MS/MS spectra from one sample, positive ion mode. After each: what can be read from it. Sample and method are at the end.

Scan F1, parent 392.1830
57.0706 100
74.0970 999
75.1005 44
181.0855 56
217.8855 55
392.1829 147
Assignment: Composition C22H27NNaO4+; not identified further. This ion alone may not settle the call. tR 433 s.

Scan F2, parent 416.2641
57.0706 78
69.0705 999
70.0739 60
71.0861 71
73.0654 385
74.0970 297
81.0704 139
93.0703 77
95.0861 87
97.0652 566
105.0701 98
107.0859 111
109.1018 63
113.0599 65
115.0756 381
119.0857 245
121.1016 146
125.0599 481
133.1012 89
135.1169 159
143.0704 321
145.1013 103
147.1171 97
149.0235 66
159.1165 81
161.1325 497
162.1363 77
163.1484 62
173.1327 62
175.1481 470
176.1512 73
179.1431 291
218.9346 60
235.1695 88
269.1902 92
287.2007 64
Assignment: Composition C21H38NO7+; not identified further. tR 444 s.

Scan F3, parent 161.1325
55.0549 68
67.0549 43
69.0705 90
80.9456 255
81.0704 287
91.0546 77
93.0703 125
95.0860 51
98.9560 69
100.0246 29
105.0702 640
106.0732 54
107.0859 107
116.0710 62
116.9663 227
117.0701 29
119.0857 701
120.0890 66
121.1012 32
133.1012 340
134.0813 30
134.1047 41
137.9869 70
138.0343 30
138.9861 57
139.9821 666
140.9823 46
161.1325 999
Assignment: Composition C12H17+; not identified further. tR 444 s.

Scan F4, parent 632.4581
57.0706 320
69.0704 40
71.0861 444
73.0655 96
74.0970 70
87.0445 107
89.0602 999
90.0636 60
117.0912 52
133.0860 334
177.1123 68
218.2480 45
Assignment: Composition C30H66NO12+; not identified further. Class: Organooxygen compounds. tR 450 s.

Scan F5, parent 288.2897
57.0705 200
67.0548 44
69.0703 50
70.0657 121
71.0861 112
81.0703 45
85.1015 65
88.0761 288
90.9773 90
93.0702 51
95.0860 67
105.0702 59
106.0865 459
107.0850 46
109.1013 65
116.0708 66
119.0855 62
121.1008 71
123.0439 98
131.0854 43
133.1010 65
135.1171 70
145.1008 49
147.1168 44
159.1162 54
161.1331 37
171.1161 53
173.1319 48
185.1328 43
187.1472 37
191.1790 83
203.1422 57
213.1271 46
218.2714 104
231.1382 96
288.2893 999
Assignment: Composition C17H38NO2+; not identified further. tR 435 s.

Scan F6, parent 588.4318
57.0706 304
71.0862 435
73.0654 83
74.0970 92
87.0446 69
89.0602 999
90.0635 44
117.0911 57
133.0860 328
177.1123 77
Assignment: C28H62NO11+; most likely C28H58O11 as [M+NH4]+. No structure assigned. Class: Organooxygen compounds. tR 450 s.
Candidates for C28H58O11 [M+NH4]+, with the chance of each: CCCCCCCCOCCOCCOCCOCCOCCOCCOCCOCCOCCOCCO 0.50 | CCCCC(CC)COCCOCCOCCOCCOCCOCCOCCOCCOCCOCCO 0.06 | something else 0.44

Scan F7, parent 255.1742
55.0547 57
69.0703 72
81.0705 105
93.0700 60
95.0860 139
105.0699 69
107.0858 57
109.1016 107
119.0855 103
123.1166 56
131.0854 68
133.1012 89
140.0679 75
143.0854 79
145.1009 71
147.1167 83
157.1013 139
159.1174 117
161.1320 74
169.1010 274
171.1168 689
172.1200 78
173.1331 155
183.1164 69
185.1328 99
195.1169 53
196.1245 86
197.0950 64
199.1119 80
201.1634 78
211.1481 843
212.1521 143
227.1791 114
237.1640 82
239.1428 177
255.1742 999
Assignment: Peaks explained: 239.1428 C17H19O+, 211.1481 C16H19+, 173.1331 C13H17+, 171.1168 C13H15+, 169.1010 C13H13+, 157.1013 C12H13+. Composition C18H23O+; not identified further. tR 423 s.

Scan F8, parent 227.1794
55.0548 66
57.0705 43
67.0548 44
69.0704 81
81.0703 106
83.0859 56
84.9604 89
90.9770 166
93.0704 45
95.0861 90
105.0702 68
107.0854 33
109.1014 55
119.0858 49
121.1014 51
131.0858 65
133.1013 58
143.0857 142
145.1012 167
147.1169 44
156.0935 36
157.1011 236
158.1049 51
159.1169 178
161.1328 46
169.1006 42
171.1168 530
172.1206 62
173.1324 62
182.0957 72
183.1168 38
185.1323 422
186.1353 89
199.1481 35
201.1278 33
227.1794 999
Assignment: Composition C17H23+; not identified further. tR 427 s.

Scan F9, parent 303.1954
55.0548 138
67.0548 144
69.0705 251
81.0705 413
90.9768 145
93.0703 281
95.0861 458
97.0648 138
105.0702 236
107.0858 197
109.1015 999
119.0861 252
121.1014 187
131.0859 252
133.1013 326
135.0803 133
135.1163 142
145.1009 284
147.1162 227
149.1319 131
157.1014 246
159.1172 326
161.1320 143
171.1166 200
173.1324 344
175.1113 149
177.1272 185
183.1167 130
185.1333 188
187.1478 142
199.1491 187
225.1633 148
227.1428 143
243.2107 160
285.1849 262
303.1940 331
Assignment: Assigned ions: 173.1324 C13H17+, 159.1172 C12H15+, 145.1009 C11H13+, 109.1015 C8H13+, 95.0861 C7H11+, 81.0705 C6H9+. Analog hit: 7-hydroxy-10-(hydroxymethyl)-4,8,11,15-tetramethylbicyclo[11.2.0]pentadeca-4,8,14-trien-6-one | CC1=CC(=O)C(O)C(C)=CC(CO)C(C)CC2C=C(C)C2CC1 | [M+H]+ | delta -16.0313 | -CH4. So [M+H]+ of C19H26O3. The formula is firmer than the structure. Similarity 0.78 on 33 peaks. tR 447 s.

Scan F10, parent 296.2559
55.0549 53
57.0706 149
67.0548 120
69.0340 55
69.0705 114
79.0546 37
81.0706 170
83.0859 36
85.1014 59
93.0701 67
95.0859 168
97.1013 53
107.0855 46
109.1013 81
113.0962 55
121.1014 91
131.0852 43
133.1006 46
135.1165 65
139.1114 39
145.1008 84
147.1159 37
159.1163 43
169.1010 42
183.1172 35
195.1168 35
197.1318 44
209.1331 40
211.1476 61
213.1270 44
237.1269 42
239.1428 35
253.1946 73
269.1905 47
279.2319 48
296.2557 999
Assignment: Composition C16H35NNaO2+; not identified further. This ion alone may not settle the call. tR 410 s.

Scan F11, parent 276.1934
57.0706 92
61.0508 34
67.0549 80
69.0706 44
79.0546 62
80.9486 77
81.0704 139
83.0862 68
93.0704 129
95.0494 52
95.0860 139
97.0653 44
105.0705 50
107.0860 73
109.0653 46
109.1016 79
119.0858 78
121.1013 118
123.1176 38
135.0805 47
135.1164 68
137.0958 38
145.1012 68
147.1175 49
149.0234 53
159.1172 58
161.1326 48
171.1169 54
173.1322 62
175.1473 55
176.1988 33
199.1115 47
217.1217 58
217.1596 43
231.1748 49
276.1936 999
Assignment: Composition C15H27NNaO2+; not identified further. This ion alone may not settle the call. tR 436 s.

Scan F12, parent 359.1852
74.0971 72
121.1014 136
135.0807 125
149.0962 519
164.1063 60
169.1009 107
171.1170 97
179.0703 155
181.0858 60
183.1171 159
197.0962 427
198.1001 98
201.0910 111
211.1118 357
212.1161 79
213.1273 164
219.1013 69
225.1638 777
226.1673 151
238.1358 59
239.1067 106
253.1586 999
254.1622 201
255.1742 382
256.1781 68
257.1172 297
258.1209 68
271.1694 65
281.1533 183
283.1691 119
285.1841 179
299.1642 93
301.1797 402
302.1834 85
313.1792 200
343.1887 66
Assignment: Composition C21H27O5+; not identified further. tR 441 s.

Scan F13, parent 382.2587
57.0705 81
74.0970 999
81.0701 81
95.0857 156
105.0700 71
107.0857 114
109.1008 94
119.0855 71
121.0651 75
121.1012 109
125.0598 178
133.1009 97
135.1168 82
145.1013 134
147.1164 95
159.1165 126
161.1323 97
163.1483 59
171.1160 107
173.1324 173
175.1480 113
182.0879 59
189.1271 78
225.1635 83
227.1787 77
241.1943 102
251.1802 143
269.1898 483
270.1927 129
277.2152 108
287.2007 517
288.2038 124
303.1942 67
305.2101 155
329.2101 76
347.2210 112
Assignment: Fragment formulas: 287.2007 C19H27O2+, 269.1898 C19H25O+, 173.1324 C13H17+, 125.0598 C7H9O2+. Composition C21H36NO5+; not identified further. tR 414 s.

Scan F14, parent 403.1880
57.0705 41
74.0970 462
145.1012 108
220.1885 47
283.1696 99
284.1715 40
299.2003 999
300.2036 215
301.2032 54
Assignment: C21H32KO5+; most likely C21H32O5 as [M+K]+. No structure assigned. This ion alone may not settle the call. tR 415 s.

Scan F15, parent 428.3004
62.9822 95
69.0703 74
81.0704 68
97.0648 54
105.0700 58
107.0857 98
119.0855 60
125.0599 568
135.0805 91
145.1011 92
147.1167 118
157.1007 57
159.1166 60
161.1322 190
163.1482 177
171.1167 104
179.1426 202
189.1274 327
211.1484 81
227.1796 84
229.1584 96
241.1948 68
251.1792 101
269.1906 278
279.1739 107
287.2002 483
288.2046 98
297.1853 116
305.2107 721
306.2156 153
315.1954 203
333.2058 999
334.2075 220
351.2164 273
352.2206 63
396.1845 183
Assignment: C23H42NO6+; most likely C23H38O6 as [M+NH4]+. No structure assigned. tR 405 s.

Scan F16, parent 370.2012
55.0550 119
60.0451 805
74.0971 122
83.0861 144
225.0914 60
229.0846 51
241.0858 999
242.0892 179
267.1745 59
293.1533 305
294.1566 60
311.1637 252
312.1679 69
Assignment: Main product ions: 293.1533 C20H21O2+, 241.0858 C15H13O3+, 60.0451 C2H6NO+. Composition C22H28NO4+; not identified further. tR 434 s.

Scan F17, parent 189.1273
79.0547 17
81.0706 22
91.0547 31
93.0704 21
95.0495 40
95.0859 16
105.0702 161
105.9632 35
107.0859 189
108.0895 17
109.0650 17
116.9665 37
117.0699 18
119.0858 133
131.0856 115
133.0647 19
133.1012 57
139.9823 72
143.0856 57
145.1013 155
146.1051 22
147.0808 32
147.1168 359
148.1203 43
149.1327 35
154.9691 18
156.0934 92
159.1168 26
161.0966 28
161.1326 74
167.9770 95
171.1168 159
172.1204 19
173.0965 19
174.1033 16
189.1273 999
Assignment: Composition C13H17O+; not identified further. Possibly an in-source product of F15. tR 405 s.

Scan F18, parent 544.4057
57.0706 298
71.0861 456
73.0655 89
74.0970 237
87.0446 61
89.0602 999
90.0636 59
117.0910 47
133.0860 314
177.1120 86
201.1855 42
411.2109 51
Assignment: Composition C26H58NO10+; not identified further. Class: Organooxygen compounds. tR 450 s.

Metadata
Source given for the study: environmental samples
Mass spectrometer: Q Exactive HF
Preparation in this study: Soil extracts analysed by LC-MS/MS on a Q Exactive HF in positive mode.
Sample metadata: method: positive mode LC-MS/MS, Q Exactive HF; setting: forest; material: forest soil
Project: Tuebingen Forest Soil Meta-Metabolome
Tags: Soil, Meta-Metabolome
MassIVE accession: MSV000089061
